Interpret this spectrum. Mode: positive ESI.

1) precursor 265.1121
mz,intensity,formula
81.0447,7,C4H5N2+
84.9588,4,
94.0665,3,
98.9771,8,
104.1075,5,
108.9604,3,
110.9770,3,
122.0722,100,C6H8N3+
123.0735,6,
126.0379,5,C6H8NS+
132.0777,4,
132.1018,15,
134.1175,5,
136.9323,3,
137.0713,49,C7H9N2O+
138.9694,8,
144.0482,32,C6H10NOS+
144.9846,4,
145.0491,3,
146.1180,11,
148.1276,2,
154.9668,7,
162.9937,5,
172.9507,3,
172.9781,5,
182.9627,9,
183.9609,3,
184.9626,3,
190.9886,9,
192.9866,3,
200.9753,6,
201.9737,2,
202.9703,7,
218.9848,17,
220.9804,3,
248.1125,3,
Call: Ion formula C12H17N4OS+; adduct and structure open. Retention 0.2 min.

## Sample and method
Source: Acinonyx jubatus
Acquired on: maXis
Treatment: pre-transition diet
Health: healthy
Material: feces
Study: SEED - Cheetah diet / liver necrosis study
